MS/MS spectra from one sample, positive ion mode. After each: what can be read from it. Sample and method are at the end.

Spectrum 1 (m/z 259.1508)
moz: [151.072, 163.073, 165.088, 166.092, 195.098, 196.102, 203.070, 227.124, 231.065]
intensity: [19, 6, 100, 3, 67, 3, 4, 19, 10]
C9H19N6O3+; most likely C9H18N6O3 as [M+H]+. No structure assigned. Class: Triazines. Confidence 0.97. Retention 72 s.
Structure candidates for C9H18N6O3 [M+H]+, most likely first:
  COCNc1nc(NCOC)nc(NCOC)n1, p=45%
  COCNc1nc(N)nc(N(COC)COC)n1, p=24%
  something else, p=31%
Assigned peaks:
  163.073 = C6H7N6+ (C3H12O3 lost)
  165.088 = C6H9N6+ (C3H10O3 lost)
  195.098 = C7H11N6O+ (C2H8O2 lost)
  227.124 = C8H15N6O2+ (CH4O lost)

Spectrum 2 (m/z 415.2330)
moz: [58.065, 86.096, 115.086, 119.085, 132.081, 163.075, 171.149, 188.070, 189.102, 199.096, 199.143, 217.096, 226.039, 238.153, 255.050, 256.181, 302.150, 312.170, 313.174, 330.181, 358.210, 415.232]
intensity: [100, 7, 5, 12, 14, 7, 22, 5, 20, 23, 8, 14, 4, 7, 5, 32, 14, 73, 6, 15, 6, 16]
Formula C22H30N4O4, ion [M+H]+. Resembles Tentoxin (CC(C)CC1NC(=O)C(C)N(C)C(=O)CNC(=O)C(=Cc2ccccc2)N(C)C1=O) but not peak for peak; possibly an isomer. Retention 74 s.
Assigned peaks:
  58.065 = C3H8N+
  86.096 = C5H12N+
  115.086 = C5H11N2O+
  132.081 = C9H10N+
  171.149 = C9H19N2O+
  188.070 = C11H10NO2+
  189.102 = C11H13N2O+
  199.143 = C10H19N2O2+
  217.096 = C12H13N2O2+ (C10H18N2O2 lost)
  256.181 = C16H22N3+ (C6H9NO4 lost)
  302.150 = C16H20N3O3+ (C6H11NO lost)
  312.170 = C18H22N3O2+ (C4H9NO2 lost)
  330.181 = C18H24N3O3+ (C4H7NO lost)
  415.232 = precursor

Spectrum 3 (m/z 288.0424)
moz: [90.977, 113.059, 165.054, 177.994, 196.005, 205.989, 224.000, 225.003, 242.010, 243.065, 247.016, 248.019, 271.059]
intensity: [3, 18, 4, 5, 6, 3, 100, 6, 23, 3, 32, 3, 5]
Unassigned. Retention 77 s.

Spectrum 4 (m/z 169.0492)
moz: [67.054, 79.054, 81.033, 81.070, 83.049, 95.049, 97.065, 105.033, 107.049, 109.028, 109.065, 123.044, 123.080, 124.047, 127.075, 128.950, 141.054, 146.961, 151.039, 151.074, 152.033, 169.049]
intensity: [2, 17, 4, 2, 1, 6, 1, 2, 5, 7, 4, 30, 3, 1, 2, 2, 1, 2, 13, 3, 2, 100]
Composition C8H9O4+; not identified further. Confidence 1.00. Retention 77 s.
Assigned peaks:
  67.054 = C5H7+ (C3H2O4 lost)
  79.054 = C6H7+ (C2H2O4 lost)
  81.033 = C5H5O+ (C3H4O3 lost)
  81.070 = C6H9+ (C2O4 lost)
  83.049 = C5H7O+ (C3H2O3 lost)
  95.049 = C6H7O+ (C2H2O3 lost)
  97.065 = C6H9O+ (C2O3 lost)
  105.033 = C7H5O+ (CH2O2 + H2O lost)
  107.049 = C7H7O+ (CH2O3 lost)
  109.028 = C6H5O2+ (C2H4O2 lost)
  123.044 = C7H7O2+ (CH2O2 lost)
  141.054 = C7H9O3+ (CO lost)
  151.039 = C8H7O3+ (H2O lost)
  169.049 = precursor

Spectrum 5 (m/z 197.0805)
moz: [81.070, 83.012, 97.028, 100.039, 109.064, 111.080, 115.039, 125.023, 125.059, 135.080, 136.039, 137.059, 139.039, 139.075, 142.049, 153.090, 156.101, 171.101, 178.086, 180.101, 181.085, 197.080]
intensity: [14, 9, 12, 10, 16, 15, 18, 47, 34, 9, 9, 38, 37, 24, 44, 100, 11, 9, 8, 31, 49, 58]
Composition C10H13O4+; not identified further. Confidence 0.99. Retention 79 s.
Assigned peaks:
  81.070 = C6H9+ (C4H4O4 lost)
  83.012 = C4H3O2+ (C6H10O2 lost)
  97.028 = C5H5O2+ (C5H8O2 lost)
  109.064 = C7H9O+ (C3H4O3 lost)
  111.080 = C7H11O+ (C3H2O3 lost)
  115.039 = C5H7O3+ (C5H6O lost)
  125.023 = C6H5O3+ (C4H8O lost)
  125.059 = C7H9O2+ (C3H4O2 lost)
  135.080 = C9H11O+ (CH2O3 lost)
  137.059 = C8H9O2+ (C2H4O2 lost)
  139.039 = C7H7O3+ (C3H6O lost)
  139.075 = C8H11O2+ (C2H2O2 lost)
  153.090 = C9H13O2+ (CO2 lost)
  197.080 = precursor

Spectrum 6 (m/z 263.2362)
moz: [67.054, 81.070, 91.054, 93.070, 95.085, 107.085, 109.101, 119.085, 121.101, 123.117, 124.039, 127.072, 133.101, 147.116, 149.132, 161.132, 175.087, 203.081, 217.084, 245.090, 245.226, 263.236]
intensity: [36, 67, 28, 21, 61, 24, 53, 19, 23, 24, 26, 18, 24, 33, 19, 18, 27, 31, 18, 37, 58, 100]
Composition C18H31O+; not identified further. Confidence 1.00. Retention 85 s.
Assigned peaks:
  67.054 = C5H7+ (C13H24O lost)
  81.070 = C6H9+ (C12H22O lost)
  91.054 = C7H7+ (C11H24O lost)
  93.070 = C7H9+ (C11H22O lost)
  95.085 = C7H11+ (C11H20O lost)
  107.085 = C8H11+ (C10H20O lost)
  109.101 = C8H13+ (C10H18O lost)
  119.085 = C9H11+ (C9H20O lost)
  121.101 = C9H13+ (C9H18O lost)
  123.117 = C9H15+ (C9H16O lost)
  133.101 = C10H13+ (C8H18O lost)
  147.116 = C11H15+ (C7H16O lost)
  149.132 = C11H17+ (C7H14O lost)
  161.132 = C12H17+ (C6H14O lost)
  245.226 = C18H29+ (H2O lost)
  263.236 = precursor

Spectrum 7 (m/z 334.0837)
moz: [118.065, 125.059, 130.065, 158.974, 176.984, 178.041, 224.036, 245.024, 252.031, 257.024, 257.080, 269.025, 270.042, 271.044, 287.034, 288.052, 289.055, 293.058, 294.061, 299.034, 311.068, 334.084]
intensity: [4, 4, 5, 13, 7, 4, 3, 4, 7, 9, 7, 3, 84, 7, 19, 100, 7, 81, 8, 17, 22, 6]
Not annotated. Retention 87 s.

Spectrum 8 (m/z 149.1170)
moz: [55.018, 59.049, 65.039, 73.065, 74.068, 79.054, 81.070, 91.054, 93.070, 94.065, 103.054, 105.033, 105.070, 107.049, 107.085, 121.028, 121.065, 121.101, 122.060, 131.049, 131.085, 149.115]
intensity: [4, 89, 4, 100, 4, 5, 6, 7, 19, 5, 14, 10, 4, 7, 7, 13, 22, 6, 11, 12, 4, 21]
C7H17O3+; most likely C7H16O3 as [M+H]+. No structure assigned. Confidence 0.93. Retention 88 s.
Assigned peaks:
  55.018 = C3H3O+ (C4H14O2 lost)
  59.049 = C3H7O+ (C4H10O2 lost)
  65.039 = C5H5+ (C2H12O3 lost)
  73.065 = C4H9O+ (C3H8O2 lost)
  79.054 = C6H7+ (CH10O3 lost)
  81.070 = C6H9+ (CH8O3 lost)
  149.115 = precursor

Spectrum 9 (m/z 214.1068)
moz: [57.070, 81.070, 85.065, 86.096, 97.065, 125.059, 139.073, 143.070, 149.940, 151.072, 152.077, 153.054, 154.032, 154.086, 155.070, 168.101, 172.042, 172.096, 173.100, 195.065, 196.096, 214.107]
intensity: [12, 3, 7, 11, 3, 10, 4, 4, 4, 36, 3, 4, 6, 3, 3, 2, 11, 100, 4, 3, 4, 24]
Composition C10H16NO4+; not identified further. Confidence 1.00. Retention 89 s.
Assigned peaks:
  57.070 = C4H9+ (C6H7NO4 lost)
  85.065 = C5H9O+ (C5H7NO3 lost)
  86.096 = C5H12N+ (C5H4O4 lost)
  125.059 = C7H9O2+ (C3H7NO2 lost)
  153.054 = C8H9O3+ (C2H7NO lost)
  172.096 = C8H14NO3+ (C2H2O lost)
  196.096 = C10H14NO3+ (H2O lost)
  214.107 = precursor

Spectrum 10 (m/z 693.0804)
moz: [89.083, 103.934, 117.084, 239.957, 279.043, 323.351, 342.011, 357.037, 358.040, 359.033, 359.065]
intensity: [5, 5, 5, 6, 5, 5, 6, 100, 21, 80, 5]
Unassigned. Retention 92 s.

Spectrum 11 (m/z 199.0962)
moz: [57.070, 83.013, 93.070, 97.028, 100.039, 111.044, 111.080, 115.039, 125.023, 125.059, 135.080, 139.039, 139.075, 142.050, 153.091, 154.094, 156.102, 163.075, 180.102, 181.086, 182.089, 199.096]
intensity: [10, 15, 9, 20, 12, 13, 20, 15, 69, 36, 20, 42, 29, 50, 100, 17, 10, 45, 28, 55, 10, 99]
C10H15O4+; most likely C10H14O4 as [M+H]+. No structure assigned. Confidence 0.96. Retention 94 s.
Assigned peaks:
  57.070 = C4H9+ (C6H6O4 lost)
  83.013 = C4H3O2+ (C6H12O2 lost)
  93.070 = C7H9+ (C3H6O4 lost)
  97.028 = C5H5O2+ (C5H10O2 lost)
  111.044 = C6H7O2+ (C4H8O2 lost)
  111.080 = C7H11O+ (C3H4O3 lost)
  115.039 = C5H7O3+ (C5H8O lost)
  125.023 = C6H5O3+ (C4H10O lost)
  125.059 = C7H9O2+ (C3H6O2 lost)
  135.080 = C9H11O+ (CH2O2 + H2O lost)
  139.039 = C7H7O3+ (C3H8O lost)
  139.075 = C8H11O2+ (C2H4O2 lost)
  153.091 = C9H13O2+ (CH2O2 lost)
  163.075 = C10H11O2+ (2 H2O lost)
  181.086 = C10H13O3+ (H2O lost)
  199.096 = precursor

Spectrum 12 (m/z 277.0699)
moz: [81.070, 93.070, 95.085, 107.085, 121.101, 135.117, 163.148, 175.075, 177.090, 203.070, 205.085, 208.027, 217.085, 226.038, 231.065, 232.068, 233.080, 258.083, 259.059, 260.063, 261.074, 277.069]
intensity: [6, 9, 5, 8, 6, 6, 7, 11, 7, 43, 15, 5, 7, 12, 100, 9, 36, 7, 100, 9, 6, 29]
C14H13O6+; most likely C14H12O6 as [M+H]+. No structure assigned. Confidence 0.95. Retention 97 s.
Assigned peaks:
  81.070 = C6H9+ (C8H4O6 lost)
  93.070 = C7H9+ (C7H4O6 lost)
  175.075 = C11H11O2+ (C3H2O4 lost)
  177.090 = C11H13O2+ (C3O4 lost)
  203.070 = C12H11O3+ (C2H2O3 lost)
  205.085 = C12H13O3+ (C2O3 lost)
  231.065 = C13H11O4+ (CH2O2 lost)
  233.080 = C13H13O4+ (CO2 lost)
  259.059 = C14H11O5+ (H2O lost)
  277.069 = precursor

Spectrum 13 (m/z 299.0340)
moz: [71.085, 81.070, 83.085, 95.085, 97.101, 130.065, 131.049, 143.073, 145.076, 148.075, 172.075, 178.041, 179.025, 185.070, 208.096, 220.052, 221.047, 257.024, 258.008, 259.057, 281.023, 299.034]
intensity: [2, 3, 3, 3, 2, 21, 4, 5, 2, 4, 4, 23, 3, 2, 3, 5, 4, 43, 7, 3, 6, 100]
Composition C13H13Cl2N2O2+; not identified further. Confidence 0.93. Retention 98 s.
Assigned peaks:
  71.085 = C5H11+
  81.070 = C6H9+
  83.085 = C6H11+
  95.085 = C7H11+
  130.065 = C9H8N+ (C4H5Cl2NO2 lost)
  131.049 = C9H7O+ (C4H6Cl2N2O lost)
  143.073 = C10H9N+•
  145.076 = C9H9N2+ (C4H4Cl2O2 lost)
  148.075 = C9H10NO+ (C4H3Cl2NO lost)
  172.075 = C11H10NO+ (C2H3Cl2NO lost)
  178.041 = C10H9ClN+ (C3H4ClNO2 lost)
  179.025 = C10H8ClO+ (C3H5ClN2O lost)
  185.070 = C11H9N2O+ (C2H4Cl2O lost)
  220.052 = C12H11ClNO+ (CH2ClNO lost)
  221.047 = C11H10ClN2O+ (C2H3ClO lost)
  257.024 = C11H11Cl2N2O+ (C2H2O lost)
  258.008 = C11H10Cl2NO2+ (C2H3N lost)
  281.023 = C13H11Cl2N2O+ (H2O lost)
  299.034 = precursor

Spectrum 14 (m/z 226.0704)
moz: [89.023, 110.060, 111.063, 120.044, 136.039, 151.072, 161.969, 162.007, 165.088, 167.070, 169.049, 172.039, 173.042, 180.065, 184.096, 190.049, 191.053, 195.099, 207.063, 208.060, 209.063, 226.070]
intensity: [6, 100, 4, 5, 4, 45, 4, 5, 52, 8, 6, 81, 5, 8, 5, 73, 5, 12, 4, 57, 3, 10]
C10H12NO5+; most likely C10H11NO5 as [M+H]+. No structure assigned. Confidence 0.99. Retention 99 s.
Structure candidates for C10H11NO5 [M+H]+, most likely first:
  O=C(O)CC(O)C(=O)Nc1ccccc1O (in silico), p=7%
  O=C(CC(O)C(=O)O)Nc1ccccc1O (in silico), p=3%
  something else, p=90%
Assigned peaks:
  89.023 = C3H5O3+ (C7H7NO2 lost)
  110.060 = C6H8NO+ (C4H4O4 lost)
  120.044 = C7H6NO+ (C3H6O4 lost)
  136.039 = C7H6NO2+ (C3H6O3 lost)
  167.070 = C9H11O3+ (CHNO2 lost)
  169.049 = C8H9O4+ (C2H3NO lost)
  172.039 = C10H6NO2+ (3 H2O lost)
  180.065 = C9H10NO3+ (CH2O2 lost)
  190.049 = C10H8NO3+ (2 H2O lost)
  208.060 = C10H10NO4+ (H2O lost)
  226.070 = precursor

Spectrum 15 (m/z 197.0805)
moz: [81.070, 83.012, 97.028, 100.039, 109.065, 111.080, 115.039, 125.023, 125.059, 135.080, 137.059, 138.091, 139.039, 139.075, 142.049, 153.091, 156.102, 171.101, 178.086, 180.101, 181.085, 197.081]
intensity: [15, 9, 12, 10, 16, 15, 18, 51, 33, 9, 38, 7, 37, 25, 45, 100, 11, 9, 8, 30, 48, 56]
Composition C10H13O4+; not identified further. Confidence 0.99. Retention 101 s.
Assigned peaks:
  81.070 = C6H9+ (C4H4O4 lost)
  83.012 = C4H3O2+ (C6H10O2 lost)
  97.028 = C5H5O2+ (C5H8O2 lost)
  109.065 = C7H9O+ (C3H4O3 lost)
  111.080 = C7H11O+ (C3H2O3 lost)
  115.039 = C5H7O3+ (C5H6O lost)
  125.023 = C6H5O3+ (C4H8O lost)
  125.059 = C7H9O2+ (C3H4O2 lost)
  135.080 = C9H11O+ (CH2O3 lost)
  137.059 = C8H9O2+ (C2H4O2 lost)
  139.039 = C7H7O3+ (C3H6O lost)
  139.075 = C8H11O2+ (C2H2O2 lost)
  153.091 = C9H13O2+ (CO2 lost)
  197.081 = precursor

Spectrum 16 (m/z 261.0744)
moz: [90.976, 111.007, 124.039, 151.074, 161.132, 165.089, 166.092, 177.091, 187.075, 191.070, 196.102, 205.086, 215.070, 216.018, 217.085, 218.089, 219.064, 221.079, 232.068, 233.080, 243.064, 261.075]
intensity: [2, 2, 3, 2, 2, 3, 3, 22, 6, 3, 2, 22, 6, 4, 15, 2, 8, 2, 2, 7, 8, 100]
Composition C14H13O5+; not identified further. Possibly formed in the source. Confidence 0.99. Retention 102 s.
Assigned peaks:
  111.007 = C5H3O3+ (C9H10O2 lost)
  177.091 = C11H13O2+ (C3O3 lost)
  187.075 = C12H11O2+ (C2H2O3 lost)
  191.070 = C11H11O3+ (C3H2O2 lost)
  205.086 = C12H13O3+ (C2O2 lost)
  215.070 = C13H11O3+ (CH2O2 lost)
  217.085 = C13H13O3+ (CO2 lost)
  219.064 = C12H11O4+ (C2H2O lost)
  233.080 = C13H13O4+ (CO lost)
  243.064 = C14H11O4+ (H2O lost)
  261.075 = precursor

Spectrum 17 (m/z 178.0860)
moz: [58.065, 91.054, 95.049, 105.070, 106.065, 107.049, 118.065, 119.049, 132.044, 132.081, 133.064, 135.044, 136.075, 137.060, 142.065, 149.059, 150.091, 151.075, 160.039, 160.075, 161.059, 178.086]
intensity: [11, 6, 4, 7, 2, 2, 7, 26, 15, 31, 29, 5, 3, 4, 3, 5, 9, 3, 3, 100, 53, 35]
Composition C10H12NO2+; not identified further. Confidence 1.00. Retention 103 s.
Assigned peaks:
  58.065 = C3H8N+ (C7H4O2 lost)
  91.054 = C7H7+ (C3H5NO2 lost)
  95.049 = C6H7O+ (C4H5NO lost)
  105.070 = C8H9+ (C2H3NO2 lost)
  118.065 = C8H8N+ (C2H4O2 lost)
  119.049 = C8H7O+ (C2H5NO lost)
  132.044 = C8H6NO+ (C2H6O lost)
  132.081 = C9H10N+ (CH2O2 lost)
  133.064 = C9H9O+ (CH3NO lost)
  135.044 = C8H7O2+ (C2H5N lost)
  137.060 = C8H9O2+ (C2H3N lost)
  149.059 = C9H9O2+ (CH3N lost)
  150.091 = C9H12NO+ (CO lost)
  160.075 = C10H10NO+ (H2O lost)
  161.059 = C10H9O2+ (NH3 lost)
  178.086 = precursor

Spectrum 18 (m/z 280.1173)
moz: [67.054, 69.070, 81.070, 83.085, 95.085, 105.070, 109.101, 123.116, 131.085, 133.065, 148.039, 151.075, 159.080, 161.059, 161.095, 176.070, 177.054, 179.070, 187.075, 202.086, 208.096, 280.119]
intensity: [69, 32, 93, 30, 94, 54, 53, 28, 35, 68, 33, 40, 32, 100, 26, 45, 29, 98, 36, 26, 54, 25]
Composition C14H18NO5+; not identified further. Confidence 0.98. Retention 103 s.
Assigned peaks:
  67.054 = C5H7+
  69.070 = C5H9+
  81.070 = C6H9+ (C8H9NO5 lost)
  83.085 = C6H11+ (C8H7NO5 lost)
  95.085 = C7H11+ (C7H7NO5 lost)
  105.070 = C8H9+ (C6H9NO5 lost)
  109.101 = C8H13+ (C6H5NO5 lost)
  123.116 = C9H15+ (C5H3NO5 lost)
  131.085 = C10H11+ (C4H7NO5 lost)
  133.065 = C9H9O+ (C5H9NO4 lost)
  148.039 = C8H6NO2+ (C6H12O3 lost)
  151.075 = C9H11O2+ (C5H7NO3 lost)
  159.080 = C11H11O+ (C3H7NO4 lost)
  161.059 = C10H9O2+ (C4H9NO3 lost)
  161.095 = C11H13O+ (C3H5NO4 lost)
  176.070 = C10H10NO2+ (C4H8O3 lost)
  177.054 = C10H9O3+ (C4H9NO2 lost)
  179.070 = C10H11O3+ (C4H7NO2 lost)
  187.075 = C12H11O2+ (C2H7NO3 lost)
  202.086 = C12H12NO2+ (C2H6O3 lost)
  208.096 = C11H14NO3+ (C3H4O2 lost)
  280.119 = precursor

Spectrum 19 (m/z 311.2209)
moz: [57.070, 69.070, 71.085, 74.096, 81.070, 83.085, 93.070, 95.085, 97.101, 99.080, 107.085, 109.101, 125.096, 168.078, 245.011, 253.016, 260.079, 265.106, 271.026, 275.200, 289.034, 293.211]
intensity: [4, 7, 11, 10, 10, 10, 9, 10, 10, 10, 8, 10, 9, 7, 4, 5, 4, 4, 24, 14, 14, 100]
Composition C18H31O4+; not identified further. Confidence 0.99. Retention 106 s.
Assigned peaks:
  69.070 = C5H9+
  71.085 = C5H11+
  81.070 = C6H9+
  83.085 = C6H11+
  93.070 = C7H9+
  95.085 = C7H11+
  97.101 = C7H13+
  99.080 = C6H11O+
  107.085 = C8H11+
  109.101 = C8H13+
  125.096 = C8H13O+ (C10H18O3 lost)
  275.200 = C18H27O2+ (2 H2O lost)
  293.211 = C18H29O3+ (H2O lost)

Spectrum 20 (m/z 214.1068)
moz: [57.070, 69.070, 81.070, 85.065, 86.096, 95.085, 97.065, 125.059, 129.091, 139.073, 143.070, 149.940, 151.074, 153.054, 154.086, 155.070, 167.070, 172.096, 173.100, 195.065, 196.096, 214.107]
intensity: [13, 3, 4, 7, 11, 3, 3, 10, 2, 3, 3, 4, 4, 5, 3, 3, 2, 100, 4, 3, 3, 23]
C10H16NO4+; most likely C10H15NO4 as [M+H]+. No structure assigned. Confidence 0.80. Retention 110 s.
Assigned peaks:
  57.070 = C4H9+ (C6H7NO4 lost)
  85.065 = C5H9O+ (C5H7NO3 lost)
  86.096 = C5H12N+ (C5H4O4 lost)
  125.059 = C7H9O2+ (C3H7NO2 lost)
  153.054 = C8H9O3+ (C2H7NO lost)
  172.096 = C8H14NO3+ (C2H2O lost)
  214.107 = precursor

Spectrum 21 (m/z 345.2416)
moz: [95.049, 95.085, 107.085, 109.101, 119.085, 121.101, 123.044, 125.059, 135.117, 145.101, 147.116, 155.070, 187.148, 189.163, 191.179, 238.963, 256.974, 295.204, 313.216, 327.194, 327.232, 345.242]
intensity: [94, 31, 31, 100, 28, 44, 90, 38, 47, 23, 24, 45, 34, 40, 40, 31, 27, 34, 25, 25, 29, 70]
Composition C22H33O3+; not identified further. Confidence 1.00. Retention 111 s.
Assigned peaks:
  95.049 = C6H7O+
  95.085 = C7H11+
  107.085 = C8H11+
  109.101 = C8H13+
  119.085 = C9H11+
  121.101 = C9H13+
  123.044 = C7H7O2+
  125.059 = C7H9O2+
  135.117 = C10H15+
  145.101 = C11H13+
  147.116 = C11H15+ (C11H18O3 lost)
  155.070 = C8H11O3+ (C14H22 lost)
  187.148 = C14H19+ (C8H14O3 lost)
  189.163 = C14H21+ (C8H12O3 lost)
  191.179 = C14H23+ (C8H10O3 lost)
  295.204 = C21H27O+ (CH6O2 lost)
  313.216 = C21H29O2+ (CH4O lost)
  327.232 = C22H31O2+ (H2O lost)
  345.242 = precursor

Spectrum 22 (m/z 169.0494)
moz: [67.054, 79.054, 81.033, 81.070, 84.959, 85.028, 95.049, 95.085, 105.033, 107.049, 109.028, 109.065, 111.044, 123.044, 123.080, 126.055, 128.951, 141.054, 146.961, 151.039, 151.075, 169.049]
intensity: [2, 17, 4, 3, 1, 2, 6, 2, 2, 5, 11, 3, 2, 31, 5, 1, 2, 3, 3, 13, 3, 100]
Composition C8H9O4+; not identified further. Confidence 1.00. Retention 121 s.
Assigned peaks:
  67.054 = C5H7+ (C3H2O4 lost)
  79.054 = C6H7+ (C2H2O4 lost)
  81.033 = C5H5O+ (C3H4O3 lost)
  81.070 = C6H9+ (C2O4 lost)
  85.028 = C4H5O2+ (C4H4O2 lost)
  95.049 = C6H7O+ (C2H2O3 lost)
  105.033 = C7H5O+ (CH2O2 + H2O lost)
  107.049 = C7H7O+ (CH2O3 lost)
  109.028 = C6H5O2+ (C2H4O2 lost)
  111.044 = C6H7O2+ (C2H2O2 lost)
  123.044 = C7H7O2+ (CH2O2 lost)
  141.054 = C7H9O3+ (CO lost)
  151.039 = C8H7O3+ (H2O lost)
  169.049 = precursor

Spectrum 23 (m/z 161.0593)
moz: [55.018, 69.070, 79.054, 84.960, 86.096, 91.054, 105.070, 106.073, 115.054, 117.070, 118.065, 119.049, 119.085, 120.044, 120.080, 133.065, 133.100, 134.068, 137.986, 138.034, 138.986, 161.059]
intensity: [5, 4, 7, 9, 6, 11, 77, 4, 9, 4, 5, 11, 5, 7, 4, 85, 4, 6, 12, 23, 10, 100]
Composition C10H9O2+; not identified further. Confidence 1.00. Retention 121 s.
Assigned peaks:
  55.018 = C3H3O+ (C7H6O lost)
  79.054 = C6H7+ (C4H2O2 lost)
  91.054 = C7H7+ (C3H2O2 lost)
  105.070 = C8H9+ (C2O2 lost)
  115.054 = C9H7+ (CH2O2 lost)
  117.070 = C9H9+ (CO2 lost)
  119.049 = C8H7O+ (C2H2O lost)
  133.065 = C9H9O+ (CO lost)
  161.059 = precursor

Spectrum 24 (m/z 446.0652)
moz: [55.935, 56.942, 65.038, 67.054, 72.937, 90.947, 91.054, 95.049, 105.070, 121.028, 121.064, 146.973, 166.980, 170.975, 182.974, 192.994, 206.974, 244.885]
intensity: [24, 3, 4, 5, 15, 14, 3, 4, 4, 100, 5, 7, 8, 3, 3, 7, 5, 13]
Unknown. Retention 124 s.

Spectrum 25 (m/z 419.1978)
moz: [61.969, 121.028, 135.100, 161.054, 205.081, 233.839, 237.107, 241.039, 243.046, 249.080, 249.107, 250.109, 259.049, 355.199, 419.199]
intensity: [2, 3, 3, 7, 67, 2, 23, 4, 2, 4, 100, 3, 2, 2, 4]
Unknown. Retention 124 s.

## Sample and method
Source: Alternaria
MS platform: Q Exactive
Sample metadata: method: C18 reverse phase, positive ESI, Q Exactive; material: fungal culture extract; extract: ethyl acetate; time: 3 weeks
Project: Chemical and Genetic Fungal Diversity
